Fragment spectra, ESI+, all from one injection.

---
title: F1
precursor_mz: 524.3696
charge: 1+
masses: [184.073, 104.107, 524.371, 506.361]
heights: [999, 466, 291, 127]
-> Level 3: LPC 18:0 | C26H54NO7P | [M+H]+. RT = 537 s.
Assigned peaks: 104.107: C5H14NO+; 184.073: C5H15NO4P+; 506.361: C26H53NO6P+ (H2O lost); 524.371: C26H55NO7P+ precursor

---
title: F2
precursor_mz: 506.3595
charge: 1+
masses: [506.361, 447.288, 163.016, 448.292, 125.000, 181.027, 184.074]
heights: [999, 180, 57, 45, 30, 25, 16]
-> LPC O-18:2, C26H52NO6P, [M+H]+ (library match). Class: ether lysophosphatidylcholine. RT = 536 s.
Assigned peaks: 125.000: C2H6O4P+; 163.016: C5H8O4P+; 181.027: C5H10O5P+; 184.074: C5H15NO4P+; 447.288: C23H44O6P+ (C3H9N lost); 506.361: C26H53NO6P+ precursor

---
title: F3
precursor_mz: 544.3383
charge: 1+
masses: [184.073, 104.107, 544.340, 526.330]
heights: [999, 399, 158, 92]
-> Lipid: LPC 20:4 (C28H50NO7P, [M+H]+). The chain is known only by its carbons and double bonds. RT = 391 s.
Assigned peaks: 104.107: C5H14NO+; 184.073: C5H15NO4P+; 526.330: C28H49NO6P+ (H2O lost); 544.340: C28H51NO7P+ precursor

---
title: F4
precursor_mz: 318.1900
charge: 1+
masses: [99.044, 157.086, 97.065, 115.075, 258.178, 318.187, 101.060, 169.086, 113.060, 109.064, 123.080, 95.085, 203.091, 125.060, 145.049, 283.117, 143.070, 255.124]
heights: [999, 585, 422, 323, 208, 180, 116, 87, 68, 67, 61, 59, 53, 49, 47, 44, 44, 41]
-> Likely formula C15H24O6 ([M+NH4]+, ion C15H28NO6+). (p = 0.92). RT = 208 s.
Assigned peaks: 95.085: C7H11+; 97.065: C6H9O+; 99.044: C5H7O2+; 101.060: C5H9O2+; 109.064: C7H9O+; 113.060: C6H9O2+; 115.075: C6H11O2+; 123.080: C8H11O+ (C7H17NO5 lost); 125.060: C7H9O2+ (C8H19NO4 lost); 143.070: C7H11O3+ (C8H17NO3 lost); 145.049: C6H9O4+ (C9H19NO2 lost); 157.086: C8H13O3+ (C7H15NO3 lost); 169.086: C9H13O3+ (C6H15NO3 lost); 203.091: C9H15O5+ (C6H13NO lost); 318.187: C15H28NO6+ precursor

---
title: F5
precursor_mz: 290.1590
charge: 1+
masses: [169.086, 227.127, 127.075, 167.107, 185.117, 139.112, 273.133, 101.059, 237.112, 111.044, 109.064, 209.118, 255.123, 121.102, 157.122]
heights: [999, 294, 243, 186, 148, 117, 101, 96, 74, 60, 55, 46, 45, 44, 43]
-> Ion formula C13H24NO6+; adduct and structure open. (p = 0.99). RT = 125 s.
Assigned peaks: 101.059: C5H9O2+ (C8H15NO4 lost); 109.064: C7H9O+ (C6H15NO5 lost); 111.044: C6H7O2+ (C7H17NO4 lost); 121.102: C9H13+ (C4H11NO6 lost); 127.075: C7H11O2+ (C6H13NO4 lost); 139.112: C9H15O+ (C4H9NO5 lost); 157.122: C9H17O2+ (C4H7NO4 lost); 167.107: C10H15O2+ (C3H9NO4 lost); 169.086: C9H13O3+ (C4H11NO3 lost); 185.117: C10H17O3+ (C3H7NO3 lost); 209.118: C12H17O3+ (CH7NO3 lost); 227.127: C12H19O4+ (CH5NO2 lost); 237.112: C13H17O4+ (2 H2O + NH3 lost); 255.123: C13H19O5+ (H2O + NH3 lost); 273.133: C13H21O6+ (NH3 lost)

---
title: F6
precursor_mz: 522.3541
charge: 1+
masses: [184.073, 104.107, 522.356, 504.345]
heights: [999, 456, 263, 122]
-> lysophosphatidylcholine; LPC 18:1; C26H52NO7P; [M+H]+. RT = 460 s.
Assigned peaks: 104.107: C5H14NO+; 184.073: C5H15NO4P+; 504.345: C26H51NO6P+ (H2O lost); 522.356: C26H53NO7P+ precursor

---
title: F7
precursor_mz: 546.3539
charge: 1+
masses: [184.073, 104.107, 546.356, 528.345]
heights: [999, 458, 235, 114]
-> lysophosphatidylcholine; LPC 20:3; C28H52NO7P; [M+H]+. Double-bond position and branching are not determined. RT = 424 s.
Assigned peaks: 104.107: C5H14NO+; 184.073: C5H15NO4P+; 528.345: C28H51NO6P+ (H2O lost); 546.356: C28H53NO7P+ precursor

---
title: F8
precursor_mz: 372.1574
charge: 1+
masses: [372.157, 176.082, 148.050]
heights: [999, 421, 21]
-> [M+H]+ of C19H22ClN5O: Trazodone, O=c1n(CCCN2CCN(c3cccc(Cl)c3)CC2)nc2ccccn12. Likely class: Diazinanes. (p = 0.90). RT = 231 s.
Assigned peaks: 148.050: C7H6N3O+ from *Cn1nc2ccccn2c1=O; 176.082: C9H10N3O+ from *CCCn1nc2ccccn2c1=O; 372.157: C19H23ClN5O+ precursor
Ranked candidates for C19H22ClN5O [M+H]+: Trazodone, O=c1n(CCCN2CCN(c3cccc(Cl)c3)CC2)nc2ccccn12 0.90; not listed 0.10

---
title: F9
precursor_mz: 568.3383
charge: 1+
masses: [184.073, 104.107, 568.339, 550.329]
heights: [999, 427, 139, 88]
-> Level 3: LPC 22:6 | C30H50NO7P | [M+H]+. RT = 381 s.
Assigned peaks: 104.107: C5H14NO+; 184.073: C5H15NO4P+; 550.329: C30H49NO6P+ (H2O lost); 568.339: C30H51NO7P+ precursor

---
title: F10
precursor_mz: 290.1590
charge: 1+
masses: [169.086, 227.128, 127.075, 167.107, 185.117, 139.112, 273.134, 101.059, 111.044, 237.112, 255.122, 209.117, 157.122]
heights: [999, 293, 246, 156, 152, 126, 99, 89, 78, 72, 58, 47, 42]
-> Ion formula C13H24NO6+; adduct and structure open. (p = 0.99). RT = 113 s.
Assigned peaks: 101.059: C5H9O2+ (C8H15NO4 lost); 111.044: C6H7O2+ (C7H17NO4 lost); 127.075: C7H11O2+ (C6H13NO4 lost); 139.112: C9H15O+ (C4H9NO5 lost); 157.122: C9H17O2+ (C4H7NO4 lost); 167.107: C10H15O2+ (C3H9NO4 lost); 169.086: C9H13O3+ (C4H11NO3 lost); 185.117: C10H17O3+ (C3H7NO3 lost); 209.117: C12H17O3+ (CH7NO3 lost); 227.128: C12H19O4+ (CH5NO2 lost); 237.112: C13H17O4+ (2 H2O + NH3 lost); 255.122: C13H19O5+ (H2O + NH3 lost); 273.134: C13H21O6+ (NH3 lost)

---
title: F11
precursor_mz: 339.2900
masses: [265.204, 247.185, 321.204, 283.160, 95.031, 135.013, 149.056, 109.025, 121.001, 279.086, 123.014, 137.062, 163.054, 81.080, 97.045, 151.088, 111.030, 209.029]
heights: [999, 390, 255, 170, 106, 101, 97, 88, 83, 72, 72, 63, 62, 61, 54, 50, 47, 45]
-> Not annotated. RT = 585 s

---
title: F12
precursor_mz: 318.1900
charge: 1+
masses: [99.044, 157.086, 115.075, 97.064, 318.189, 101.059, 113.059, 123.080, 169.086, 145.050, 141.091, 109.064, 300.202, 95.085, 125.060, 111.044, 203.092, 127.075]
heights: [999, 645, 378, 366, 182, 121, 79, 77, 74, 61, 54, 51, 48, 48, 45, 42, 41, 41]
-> Likely formula C15H24O6 ([M+NH4]+, ion C15H28NO6+). (p = 0.93). RT = 256 s.
Assigned peaks: 95.085: C7H11+; 97.064: C6H9O+; 99.044: C5H7O2+; 101.059: C5H9O2+; 111.044: C6H7O2+; 113.059: C6H9O2+; 115.075: C6H11O2+; 123.080: C8H11O+ (C7H17NO5 lost); 125.060: C7H9O2+ (C8H19NO4 lost); 127.075: C7H11O2+ (C8H17NO4 lost); 141.091: C8H13O2+ (C7H15NO4 lost); 145.050: C6H9O4+ (C9H19NO2 lost); 157.086: C8H13O3+ (C7H15NO3 lost); 169.086: C9H13O3+ (C6H15NO3 lost); 203.092: C9H15O5+ (C6H13NO lost); 318.189: C15H28NO6+ precursor

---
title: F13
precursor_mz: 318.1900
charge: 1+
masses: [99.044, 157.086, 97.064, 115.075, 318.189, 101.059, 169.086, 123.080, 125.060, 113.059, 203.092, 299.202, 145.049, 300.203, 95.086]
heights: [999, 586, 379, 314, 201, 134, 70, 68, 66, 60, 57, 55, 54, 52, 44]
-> Likely formula C15H24O6 ([M+NH4]+, ion C15H28NO6+). (p = 0.93). RT = 285 s.
Assigned peaks: 95.086: C7H11+; 97.064: C6H9O+; 99.044: C5H7O2+; 101.059: C5H9O2+; 113.059: C6H9O2+; 115.075: C6H11O2+; 123.080: C8H11O+ (C7H17NO5 lost); 125.060: C7H9O2+ (C8H19NO4 lost); 145.049: C6H9O4+ (C9H19NO2 lost); 157.086: C8H13O3+ (C7H15NO3 lost); 169.086: C9H13O3+ (C6H15NO3 lost); 203.092: C9H15O5+ (C6H13NO lost); 318.189: C15H28NO6+ precursor

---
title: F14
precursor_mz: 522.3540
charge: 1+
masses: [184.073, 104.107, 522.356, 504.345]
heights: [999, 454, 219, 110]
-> [M+H]+ of LPC 18:1, C26H52NO7P (rule-based lipid annotation). RT = 482 s.
Assigned peaks: 104.107: C5H14NO+; 184.073: C5H15NO4P+; 504.345: C26H51NO6P+ (H2O lost); 522.356: C26H53NO7P+ precursor

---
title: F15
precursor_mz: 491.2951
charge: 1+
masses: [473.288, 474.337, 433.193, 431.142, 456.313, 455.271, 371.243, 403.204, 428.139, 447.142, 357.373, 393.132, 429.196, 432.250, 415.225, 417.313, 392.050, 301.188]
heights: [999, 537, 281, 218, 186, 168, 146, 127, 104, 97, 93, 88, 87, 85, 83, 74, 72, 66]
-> No annotation. RT = 125 s

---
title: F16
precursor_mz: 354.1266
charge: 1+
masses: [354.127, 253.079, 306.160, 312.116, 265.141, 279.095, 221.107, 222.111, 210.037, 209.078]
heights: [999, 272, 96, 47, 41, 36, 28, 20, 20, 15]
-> Likely formula C19H19N3O2S ([M+H]+, ion C19H20N3O2S+). Likely class: Benzothiazepines. (p = 0.96). RT = 174 s.
Assigned peaks: 210.037: C13H8NS+ (C6H12N2O2 lost); 221.107: C15H13N2+ (C4H7NO2S lost); 253.079: C15H13N2S+ (C4H7NO2 lost); 279.095: C17H15N2S+ (C2H5NO2 lost); 306.160: C19H20N3O+ (OS lost); 312.116: C17H18N3OS+ (C2H2O lost); 354.127: C19H20N3O2S+ precursor
Ranked candidates for C19H19N3O2S [M+H]+: O=C(O)CN1CCN(C2=Nc3ccccc3Sc3ccccc32)CC1 (in silico) 0.22; not listed 0.78

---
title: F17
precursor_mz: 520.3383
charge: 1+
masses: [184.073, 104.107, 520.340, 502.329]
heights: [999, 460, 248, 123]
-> [M+H]+ of LPC 18:2, C26H50NO7P (rule-based lipid annotation). RT = 403 s.
Assigned peaks: 104.107: C5H14NO+; 184.073: C5H15NO4P+; 502.329: C26H49NO6P+ (H2O lost); 520.340: C26H51NO7P+ precursor

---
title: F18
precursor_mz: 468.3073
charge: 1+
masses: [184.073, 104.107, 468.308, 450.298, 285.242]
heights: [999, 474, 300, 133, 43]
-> Lipid: LPC 14:0 (C22H46NO7P, [M+H]+). Branching and the place of the chain on the backbone are not determined. RT = 366 s.
Assigned peaks: 104.107: C5H14NO+; 184.073: C5H15NO4P+; 285.242: C17H33O3+ (C5H14NO4P lost); 450.298: C22H45NO6P+ (H2O lost); 468.308: C22H47NO7P+ precursor

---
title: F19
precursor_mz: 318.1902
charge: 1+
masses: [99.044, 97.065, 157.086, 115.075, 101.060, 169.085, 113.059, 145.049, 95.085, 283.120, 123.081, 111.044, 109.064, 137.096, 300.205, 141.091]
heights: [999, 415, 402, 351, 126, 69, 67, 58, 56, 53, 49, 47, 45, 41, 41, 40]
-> Likely formula C15H24O6 ([M+NH4]+, ion C15H28NO6+). (p = 0.93). RT = 232 s.
Assigned peaks: 95.085: C7H11+; 97.065: C6H9O+; 99.044: C5H7O2+; 101.060: C5H9O2+; 109.064: C7H9O+; 111.044: C6H7O2+; 113.059: C6H9O2+; 115.075: C6H11O2+; 123.081: C8H11O+ (C7H17NO5 lost); 137.096: C9H13O+ (C6H15NO5 lost); 141.091: C8H13O2+ (C7H15NO4 lost); 145.049: C6H9O4+ (C9H19NO2 lost); 157.086: C8H13O3+ (C7H15NO3 lost); 169.085: C9H13O3+ (C6H15NO3 lost)

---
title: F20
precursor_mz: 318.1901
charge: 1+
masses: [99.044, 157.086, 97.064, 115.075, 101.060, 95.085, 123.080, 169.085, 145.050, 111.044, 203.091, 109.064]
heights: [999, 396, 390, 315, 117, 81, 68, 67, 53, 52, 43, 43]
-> Likely formula C15H24O6 ([M+NH4]+, ion C15H28NO6+). (p = 0.93). RT = 244 s.
Assigned peaks: 95.085: C7H11+; 97.064: C6H9O+; 99.044: C5H7O2+; 101.060: C5H9O2+; 109.064: C7H9O+; 111.044: C6H7O2+; 115.075: C6H11O2+; 123.080: C8H11O+ (C7H17NO5 lost); 145.050: C6H9O4+ (C9H19NO2 lost); 157.086: C8H13O3+ (C7H15NO3 lost); 169.085: C9H13O3+ (C6H15NO3 lost); 203.091: C9H15O5+ (C6H13NO lost)

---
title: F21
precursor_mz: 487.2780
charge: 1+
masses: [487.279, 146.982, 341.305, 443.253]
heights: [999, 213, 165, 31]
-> Likely formula C23H45O7P ([M+Na]+, ion C23H45NaO7P+). Likely class: Glycerophospholipids. (p = 0.90). RT = 541 s.
Assigned peaks: 146.982: C2H5NaO4P+; 341.305: C21H41O3+ (C2H4NaO4P lost); 443.253: C21H41NaO6P+ (C2H4O lost); 487.279: C23H45NaO7P+ precursor
Ranked candidates for C23H45O7P [M+Na]+: CCCCCCCCCCCCCCCCCC(=O)OCC(O)COP1(=O)OCCO1 (in silico) 0.19; not listed 0.81

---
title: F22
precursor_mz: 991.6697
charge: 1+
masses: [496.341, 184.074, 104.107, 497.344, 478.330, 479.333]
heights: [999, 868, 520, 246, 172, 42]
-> Ion formula C48H101N2O14P2+; adduct and structure open. Likely class: Glycerophospholipids. (p = 0.98). RT = 441 s.
Assigned peaks: 104.107: C5H14NO+; 184.074: C5H15NO4P+

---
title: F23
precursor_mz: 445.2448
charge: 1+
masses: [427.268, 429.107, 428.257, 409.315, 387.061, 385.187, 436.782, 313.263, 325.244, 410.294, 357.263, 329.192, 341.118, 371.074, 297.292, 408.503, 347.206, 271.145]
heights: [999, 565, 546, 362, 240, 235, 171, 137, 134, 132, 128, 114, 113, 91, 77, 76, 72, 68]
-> Unknown. RT = 252 s

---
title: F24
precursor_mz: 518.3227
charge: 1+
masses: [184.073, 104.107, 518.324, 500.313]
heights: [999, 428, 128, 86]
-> [M+H]+ of LPC 18:3, C26H48NO7P (rule-based lipid annotation). RT = 368 s.
Assigned peaks: 104.107: C5H14NO+; 184.073: C5H15NO4P+; 500.313: C26H47NO6P+ (H2O lost); 518.324: C26H49NO7P+ precursor

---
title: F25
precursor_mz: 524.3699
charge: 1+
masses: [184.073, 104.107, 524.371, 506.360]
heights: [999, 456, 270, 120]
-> lysophosphatidylcholine; LPC 18:0; C26H54NO7P; [M+H]+. RT = 549 s.
Assigned peaks: 104.107: C5H14NO+; 184.073: C5H15NO4P+; 506.360: C26H53NO6P+ (H2O lost); 524.371: C26H55NO7P+ precursor

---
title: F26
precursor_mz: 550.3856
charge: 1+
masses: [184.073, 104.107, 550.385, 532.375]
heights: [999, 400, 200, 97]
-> [M+H]+ of LPC 20:1, C28H56NO7P (rule-based lipid annotation). RT = 558 s.
Assigned peaks: 104.107: C5H14NO+; 184.073: C5H15NO4P+; 532.375: C28H55NO6P+ (H2O lost); 550.385: C28H57NO7P+ precursor

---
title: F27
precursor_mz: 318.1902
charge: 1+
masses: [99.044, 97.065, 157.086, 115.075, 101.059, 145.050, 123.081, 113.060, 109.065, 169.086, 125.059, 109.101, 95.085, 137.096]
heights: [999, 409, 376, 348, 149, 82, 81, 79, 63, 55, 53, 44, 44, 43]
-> Likely formula C15H24O6 ([M+NH4]+, ion C15H28NO6+). (p = 0.93). RT = 116 s.
Assigned peaks: 95.085: C7H11+; 97.065: C6H9O+; 99.044: C5H7O2+; 101.059: C5H9O2+; 109.065: C7H9O+; 109.101: C8H13+; 113.060: C6H9O2+; 115.075: C6H11O2+; 123.081: C8H11O+ (C7H17NO5 lost); 125.059: C7H9O2+ (C8H19NO4 lost); 137.096: C9H13O+ (C6H15NO5 lost); 145.050: C6H9O4+ (C9H19NO2 lost); 157.086: C8H13O3+ (C7H15NO3 lost); 169.086: C9H13O3+ (C6H15NO3 lost)

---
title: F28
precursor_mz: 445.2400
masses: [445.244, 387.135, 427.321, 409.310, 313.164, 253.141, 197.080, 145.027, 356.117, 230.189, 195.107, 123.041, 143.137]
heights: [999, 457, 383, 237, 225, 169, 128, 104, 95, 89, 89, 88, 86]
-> No confident match or formula. RT = 263 s

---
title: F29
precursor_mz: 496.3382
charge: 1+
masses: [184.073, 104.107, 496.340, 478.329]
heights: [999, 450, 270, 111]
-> LPC 16:0, C24H50NO7P, [M+H]+; lysophosphatidylcholine by its class-specific fragments. RT = 452 s.
Assigned peaks: 104.107: C5H14NO+; 184.073: C5H15NO4P+; 478.329: C24H49NO6P+ (H2O lost); 496.340: C24H51NO7P+ precursor

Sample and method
MS platform: LTQ Velos ETD
Run type: pooled QC
Method: LC-MS/MS lipidomics, positive mode
Project: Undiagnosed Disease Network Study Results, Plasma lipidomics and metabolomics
